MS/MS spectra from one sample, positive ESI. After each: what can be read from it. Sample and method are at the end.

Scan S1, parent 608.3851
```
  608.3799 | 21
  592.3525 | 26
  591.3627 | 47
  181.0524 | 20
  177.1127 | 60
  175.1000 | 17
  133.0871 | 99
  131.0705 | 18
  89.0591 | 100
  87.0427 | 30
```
Ion formula C26H58NO14+; adduct and structure open. Likely class: Organooxygen compounds. Confidence 0.95. tR 2.8 min.
Peak formulas, by exact mass: m/z 89.0591 C4H9O2+; m/z 131.0705 C6H11O3+; m/z 133.0871 C6H13O3+; m/z 175.1000 C11H13NO+•; m/z 177.1127 C8H17O4+; m/z 181.0524 C12H7NO+•; m/z 591.3627 C26H55O14+ (loss of NH3); m/z 592.3525 C25H54NO14+ (loss of CH4); m/z 608.3799 C26H58NO14+ precursor

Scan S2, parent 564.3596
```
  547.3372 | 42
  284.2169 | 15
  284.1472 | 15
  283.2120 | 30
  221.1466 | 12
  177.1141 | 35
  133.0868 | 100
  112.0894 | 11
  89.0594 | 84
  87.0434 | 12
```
Ion formula C24H54NO13+; adduct and structure open. Likely class: Organooxygen compounds. Confidence 0.97. tR 2.8 min.
Peak formulas, by exact mass: m/z 87.0434 C4H7O2+; m/z 89.0594 C4H9O2+; m/z 133.0868 C6H13O3+; m/z 177.1141 C11H15NO+•

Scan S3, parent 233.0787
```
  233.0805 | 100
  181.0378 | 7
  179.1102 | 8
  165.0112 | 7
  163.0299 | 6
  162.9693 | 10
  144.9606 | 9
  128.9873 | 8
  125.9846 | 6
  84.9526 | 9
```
No confident match or formula. tR 2.2 min.

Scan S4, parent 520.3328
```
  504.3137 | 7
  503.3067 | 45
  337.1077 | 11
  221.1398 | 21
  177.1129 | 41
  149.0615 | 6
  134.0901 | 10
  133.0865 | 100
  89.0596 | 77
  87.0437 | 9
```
C22H46O12, [M+NH4]+: undecaethylene glycol or an isomer (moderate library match). C(COCCOCCOCCOCCOCCOCCOCCOCCO)OCCOCCO. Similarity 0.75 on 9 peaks. tR 2.8 min.
Peak formulas, by exact mass: m/z 87.0437 C4H7O2+; m/z 89.0596 C4H9O2+; m/z 133.0865 C6H13O3+; m/z 177.1129 C8H17O4+; m/z 221.1398 C10H21O5+; m/z 503.3067 C22H47O12+ (loss of NH3)

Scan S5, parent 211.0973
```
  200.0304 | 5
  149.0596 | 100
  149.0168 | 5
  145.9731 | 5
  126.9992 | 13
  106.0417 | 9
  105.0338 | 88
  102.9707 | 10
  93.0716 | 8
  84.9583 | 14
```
C11H15O4+; most likely C11H14O4 as [M+H]+. No structure assigned. Likely class: Benzene and substituted derivatives. Confidence 0.93. tR 0.6 min.
Candidates for C11H14O4 [M+H]+, with the chance of each: 2-(2-Hydroxyethoxy)ethyl benzoate, O=C(OCCOCCO)c1ccccc1, p=0.38; 2-(methoxymethoxy)ethyl benzoate, COCOCCOC(=O)c1ccccc1, p=0.04; none of these, p=0.58
Peak formulas, by exact mass: m/z 105.0338 C7H5O+; m/z 149.0596 C9H9O2+ (loss of C2H6O2)

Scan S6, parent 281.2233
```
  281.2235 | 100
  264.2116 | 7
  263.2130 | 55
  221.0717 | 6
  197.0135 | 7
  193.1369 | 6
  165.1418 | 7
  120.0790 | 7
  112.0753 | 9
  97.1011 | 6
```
Ion formula C16H29N2O2+; adduct and structure open. Confidence 0.96. tR 3.1 min.
Peak formulas, by exact mass: m/z 97.1011 C7H13+; m/z 112.0753 C6H10NO+; m/z 263.2130 C16H27N2O+ (loss of H2O); m/z 281.2235 C16H29N2O2+ precursor

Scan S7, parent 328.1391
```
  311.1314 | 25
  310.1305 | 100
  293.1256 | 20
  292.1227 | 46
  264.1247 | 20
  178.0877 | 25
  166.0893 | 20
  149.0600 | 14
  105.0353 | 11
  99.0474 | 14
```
Ion formula C15H22NO7+; adduct and structure open. Confidence 0.96. tR 1.4 min.
Peak formulas, by exact mass: m/z 149.0600 C9H9O2+; m/z 264.1247 C14H18NO4+ (loss of CH2O2 + H2O); m/z 310.1305 C15H20NO6+ (loss of H2O)

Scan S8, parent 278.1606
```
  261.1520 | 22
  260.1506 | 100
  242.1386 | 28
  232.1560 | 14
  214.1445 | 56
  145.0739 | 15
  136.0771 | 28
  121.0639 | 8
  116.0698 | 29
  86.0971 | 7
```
C12H24NO6+; most likely C12H23NO6 as [M+H]+. No structure assigned. Confidence 0.92. tR 2.5 min.
Peak formulas, by exact mass: m/z 86.0971 C5H12N+; m/z 116.0698 C5H10NO2+; m/z 214.1445 C11H20NO3+ (loss of CH2O2 + H2O); m/z 242.1386 C12H20NO4+ (loss of 2 H2O); m/z 260.1506 C12H22NO5+ (loss of H2O)

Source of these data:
Organism: Homo sapiens
Acquired on: maXis
Study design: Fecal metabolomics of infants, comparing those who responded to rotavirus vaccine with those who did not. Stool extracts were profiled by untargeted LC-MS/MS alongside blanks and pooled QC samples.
Material: stool
Clinical group: rotavirus vaccine responder
Extract: 90% ethanol
Treatment: antibiotic use: <6 months
Cesarean delivery: No
Project: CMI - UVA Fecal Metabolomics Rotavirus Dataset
Keywords: CMI, GNPS, Fecal, Metabolomics
